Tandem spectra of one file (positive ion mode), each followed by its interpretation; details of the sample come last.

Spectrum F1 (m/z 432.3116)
strong (>30%): 414.3005 [C26H40NO3+ loss of H2O] 339.2689 [C24H35O+ loss of C2H7NO3] 321.2584 [C24H33+ loss of C2H9NO4] 201.1631 [C15H21+] 76.0396 [C2H6NO2+]
medium (5-30%): 415.3043 386.9141 340.2696 215.1797 [C16H23+] 211.1479 [C16H19+] 189.1642 [C14H21+] 187.1478 [C14H19+] 177.1275 [C12H17O+] 175.1482 [C13H19+] 161.1320 [C12H17+] 159.1171 [C12H15+] 158.0814 [C7H12NO3+] 149.1331 [C11H17+] 147.1174 [C11H15+] 135.1164 [C10H15+] 133.1013 [C10H13+] 121.1011 [C9H13+] 119.0856 [C9H11+] 109.1012 [C8H13+] 107.0856 [C8H11+] 95.0857 [C7H11+] 85.0652 [C5H9O+] 81.0701 [C6H9+]
What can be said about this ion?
Composition C26H42NO4+; not identified further. Class: Steroids and steroid derivatives. It comes off at 8.2 min.

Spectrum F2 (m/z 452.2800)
strong (>30%): 311.2576 [C19H35O3+ loss of C2H8NO4P]
medium (5-30%): 312.2614 237.1279 [C17H17O+] 163.1327 [C8H19O3+] 135.1170 [C10H15+] 97.1012 [C7H13+] 95.0854 [C7H11+] 81.0701 [C6H9+] 69.0703 [C5H9+]
weak (<5%): 445.1107 82.0869
Annotation?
Composition C21H43NO7P+; not identified further. Class: Glycerophospholipids. It comes off at 9.4 min.

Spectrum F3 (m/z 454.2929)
strong (>30%): 313.2733 [C19H37O3+ loss of C2H8NO4P]
medium (5-30%): 314.2762 95.0854 [C7H11+] 85.1013 [C6H13+] 71.0859 [C5H11+] 57.0704 [C4H9+]
weak (<5%): 81.0700 57.0340
What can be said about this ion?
Fragments are those of a lysophosphatidylethanolamine. Mass fits LPE 16:0, C21H44NO7P, as [M+H]+. It comes off at 10.5 min.

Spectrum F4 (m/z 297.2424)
strong (>30%): 279.2313 [C18H31O2+ loss of H2O] 261.2211 [C18H29O+ loss of 2 H2O] 250.9390 232.9284 95.0857 [C7H11+] 81.0701 [C6H9+]
medium (5-30%): 297.2415 [precursor] 280.2339 243.2093 214.9180 204.9340 176.9386 161.1327 [C12H17+ loss of C6H16O3] 149.1327 [C11H17+ loss of C7H16O3] 135.1168 [C10H15+ loss of C8H18O3] 123.1168 [C9H15+ loss of C9H18O3] 121.1015 [C9H13+ loss of C9H20O3] 109.1015 [C8H13+ loss of C10H20O3] 107.0858 [C8H11+ loss of C10H22O3] 97.1012 [C7H13+] 93.0701 [C7H9+] 84.9599 83.0860 [C6H11+] 79.0544 [C6H7+] 77.0032 71.0495 [C4H7O+] 69.0704 [C5H9+] 67.0546 [C5H7+]
Annotation?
Composition C18H33O3+; not identified further. It comes off at 9.6 min.

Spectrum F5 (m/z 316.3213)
strong (>30%): 316.3208 [precursor]
medium (5-30%): 106.0863 88.0757 57.0704 [C4H9+]
weak (<5%): 266.9094 248.9012 85.1018 [C6H13+] 71.0859 [C5H11+] 70.0655
Which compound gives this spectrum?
Composition C19H42NO2+; not identified further. It comes off at 9.6 min.

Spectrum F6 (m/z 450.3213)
strong (>30%): 414.3004 [C26H40NO3+ loss of 2 H2O] 76.0395 [C2H6NO2+]
medium (5-30%): 415.3030 339.2673 [C24H35O+ loss of C2H9NO4] 321.2573 [C24H33+ loss of C2H11NO5] 215.1793 [C16H23+] 201.1637 [C15H21+] 189.1635 [C14H21+] 187.1483 [C14H19+] 175.1484 [C13H19+] 161.1330 [C12H17+] 158.0815 [C7H12NO3+] 149.1328 [C11H17+] 135.1171 [C10H15+] 133.1014 [C10H13+] 119.0853 [C9H11+] 95.0856 [C7H11+]
weak (<5%): 432.3151 257.1897 [C18H25O+ loss of C8H19NO4] 257.0146 243.1758 229.1949 [C17H25+] 203.1420 177.1275 [C12H17O+] 159.1168 [C12H15+] 147.1169 [C11H15+] 145.1016 [C11H13+] 107.0854 [C8H11+]
Annotation?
[M+H]+ of Glycoursodeoxycholic acid (C26H43NO5); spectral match. CC(CCC(=O)NCC(=O)O)C1CCC2C3C(O)CC4CC(O)CCC4(C)C3CCC12C Alternative with the same formula: glycodeoxycholic acid (CC(CCC(=O)NCC(=O)O)C1CCC2C3CCC4CC(O)CCC4(C)C3CC(O)C12C). It comes off at 8.2 min.

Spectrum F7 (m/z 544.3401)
strong (>30%): 184.0735 [C5H15NO4P+] 104.1071 [C5H14NO+]
medium (5-30%): 544.3428 [precursor] 125.0002 [C2H6O4P+] 86.0965 [C5H12N+]
Identity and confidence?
Lipid: LPC 20:4 (C28H50NO7P, [M+H]+). It comes off at 10.7 min.

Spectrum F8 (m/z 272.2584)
strong (>30%): 254.2480 [C16H32NO+ loss of H2O]
medium (5-30%): 272.2585 [precursor] 255.2511 100.0758 [C5H10NO+ loss of C11H24O] 86.0602 [C4H8NO+ loss of C12H26O]
What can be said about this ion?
C16H34NO2+; most likely C16H33NO2 as [M+H]+. No structure assigned. It comes off at 7.6 min.
Ranked candidates for C16H33NO2 [M+H]+: CCCCCCCCCCCCN1CCOC(O)C1 (in silico) (0.11); something else (0.89)

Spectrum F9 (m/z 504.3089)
strong (>30%): 363.2898 [C23H39O3+ loss of C2H8NO4P]
medium (5-30%): 364.2941 121.1009 [C9H13+] 109.1015 [C8H13+] 107.0855 [C8H11+] 95.0856 [C7H11+] 93.0701 [C7H9+] 81.0701 [C6H9+] 79.0546 [C6H7+] 69.0703 [C5H9+] 67.0546 [C5H7+]
weak (<5%): 135.1163 [C10H15+] 131.0856 119.0857 105.0696 83.0856 [C6H11+] 57.0342 55.0548 [C4H7+]
Which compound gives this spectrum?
[M+H]+ of LPE 20:3, C25H46NO7P (rule-based lipid annotation). Double-bond position and branching are not determined. It comes off at 10.7 min.

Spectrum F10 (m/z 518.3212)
strong (>30%): 459.2484 [C21H41NaO7P+ loss of C3H9N] 104.1070 [C5H14NO+]
medium (5-30%): 518.3221 [precursor] 313.2732 [C19H37O3+] 146.9818 [C2H5NaO4P+] 86.0965 [C5H12N+]
weak (<5%): 460.2516
Identity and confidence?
LPC 16:0, C24H50NO7P, [M+Na]+ (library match). Branching and the place of the chain on the backbone are not determined. (lysophosphatidylcholine). It comes off at 11.0 min.

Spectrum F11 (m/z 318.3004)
strong (>30%): 318.3004 [precursor] 256.2641 [C16H34NO+ loss of C2H6O2]
weak (<5%): 276.0558 269.7630 102.0916 [C5H12NO+] 70.0656 [C4H8N+] 53.9786
What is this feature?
Composition C18H40NO3+; not identified further. It comes off at 7.4 min.
Ranked candidates for C18H39NO3 [M+H]+: N,N-bis(3-hydroxypropyl)dodecan-1-amine oxide, CCCCCCCCCCCC[N+]([O-])(CCCO)CCCO (0.12); something else (0.88)

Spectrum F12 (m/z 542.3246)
strong (>30%): 184.0735 [C5H15NO4P+] 104.1072 [C5H14NO+]
medium (5-30%): 86.0966 [C5H12N+]
weak (<5%): 542.3278 [precursor] 125.0001 [C2H6O4P+]
What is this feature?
lysophosphatidylcholine; LPC 20:5; C28H48NO7P; [M+H]+. It comes off at 9.8 min.

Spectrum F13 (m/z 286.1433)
strong (>30%): 286.1438 [precursor] 201.0547 [C12H9O3+ (piece *C(=O)C=CC=Cc1ccc2c(c1)OCO2)]
medium (5-30%): 135.0441 [C8H7O2+ loss of C9H13NO] 112.0756 [C6H10NO+ (piece *C(=O)N1CCCCC1)]
weak (<5%): 202.0578 171.0440 [C11H7O2+ loss of C6H13NO] 84.9597 69.0703 [C5H9+]
Identity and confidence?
C17H19NO3, seen as [M+H]+. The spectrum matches Piperine, O=C(C=CC=Cc1ccc2c(c1)OCO2)N1CCCCC1 (MSI level 2). It comes off at 8.8 min.

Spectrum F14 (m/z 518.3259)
strong (>30%): 184.0732 [C5H15NO4P+] 104.1071 [C5H14NO+]
medium (5-30%): 518.3262 [precursor] 86.0965 [C5H12N+]
weak (<5%): 125.0001 [C2H6O4P+] 105.1111 77.0618 57.9188
Best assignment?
Level 3: LPC 18:3 | C26H48NO7P | [M+H]+. Double-bond position and branching are not determined. It comes off at 9.9 min.

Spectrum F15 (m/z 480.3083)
strong (>30%): 339.2896 [C21H39O3+ loss of C2H8NO4P]
medium (5-30%): 340.2933 135.1169 [C10H15+] 121.1014 [C9H13+] 109.1013 [C8H13+] 97.1012 [C7H13+] 95.0856 [C7H11+] 83.0857 [C6H11+] 81.0701 [C6H9+] 69.0702 [C5H9+] 57.0703 [C4H9+]
weak (<5%): 107.0855 93.0701 71.0858 67.0546 [C5H7+] 57.0340 [C3H5O+] 55.0548 [C4H7+]
Best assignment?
lysophosphatidylethanolamine; LPE 18:1; C23H46NO7P; [M+H]+. It comes off at 11.0 min.

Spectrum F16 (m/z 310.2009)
strong (>30%): 310.2016 [precursor] 85.0286 [C4H5O2+]
medium (5-30%): 286.9229 121.1011 [C9H13+ loss of C8H15NO4] 93.0698 [C7H9+] 60.0815 [C3H10N+] 59.0498 [C3H7O+]
weak (<5%): 289.8280 276.0521 226.1907 150.8420 149.0964 111.1172 79.0546 [C6H7+]
Which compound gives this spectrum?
Composition C17H28NO4+; not identified further. Class: Fatty Acyls. It comes off at 4.2 min.

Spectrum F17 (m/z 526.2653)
strong (>30%): 463.2334 [C25H35O8+ loss of CH5NO2] 287.2003 [C19H27O2+] 205.1226 [C13H17O2+] 191.1069 [C12H15O2+] 141.0183 [C6H5O4+]
medium (5-30%): 513.9213 388.2057 322.3965 245.1533 [C16H21O2+] 234.0899 165.0909 [C10H13O2+] 137.8832 66.9236 64.0651
weak (<5%): 74.0204
Which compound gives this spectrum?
C26H40NO10+; most likely C26H36O10 as [M+NH4]+. No structure assigned. It comes off at 8.5 min.

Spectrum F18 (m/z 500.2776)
strong (>30%): 359.2584 [C23H35O3+ loss of C2H8NO4P] 95.0855 [C7H11+] 93.0699 [C7H9+] 91.0544 [C7H7+] 79.0544 [C6H7+] 67.0546 [C5H7+]
medium (5-30%): 360.2628 201.1634 [C15H21+] 173.1319 [C13H17+] 159.1168 [C12H15+] 147.1166 [C11H15+] 145.1014 [C11H13+] 143.0855 [C11H11+] 135.1169 [C10H15+] 133.1012 [C10H13+] 131.0856 [C10H11+] 129.0699 [C10H9+] 129.0548 [C6H9O3+] 121.1015 [C9H13+] 119.0854 [C9H11+] 117.0698 [C9H9+] 109.1013 [C8H13+] 107.0856 [C8H11+] 105.0698 [C8H9+] 97.0647 [C6H9O+] 81.0701 [C6H9+] 59.0496 [C3H7O+] 57.0340 [C3H5O+]
What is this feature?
lysophosphatidylethanolamine; LPE 20:5; C25H42NO7P; [M+H]+. It comes off at 9.5 min.

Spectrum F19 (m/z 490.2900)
strong (>30%): 431.2188 [C19H37NaO7P+ loss of C3H9N] 104.1070 [C5H14NO+]
medium (5-30%): 490.2923 [precursor] 380.0107 285.2396 146.9820 [C2H5NaO4P+] 129.0396 86.0965 [C5H12N+]
Annotation?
[M+Na]+ of LPC 14:0, C22H46NO7P; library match, given at the level the spectrum supports. Branching and the place of the chain on the backbone are not determined. Class: lysophosphatidylcholine. It comes off at 9.3 min.

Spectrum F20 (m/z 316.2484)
strong (>30%): 316.2485 [precursor] 85.0286 [C4H5O2+]
medium (5-30%): 257.1752 [C14H25O4+ loss of C3H9N] 60.0814 [C3H10N+]
weak (<5%): 155.1436 [C10H19O+ loss of C7H15NO3]
Which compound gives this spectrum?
CAR 10:0, C17H33NO4, [M+H]+ (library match). Branching and the place of the chain on the backbone are not determined. (acylcarnitine). It comes off at 6.4 min.

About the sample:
Instrument: Q-Exactive plus
Method: MS1 resolution 17K, TOP4
Run type: standard
Material: NIST standard mixture
Dose: 0.1 relative concentration
Title: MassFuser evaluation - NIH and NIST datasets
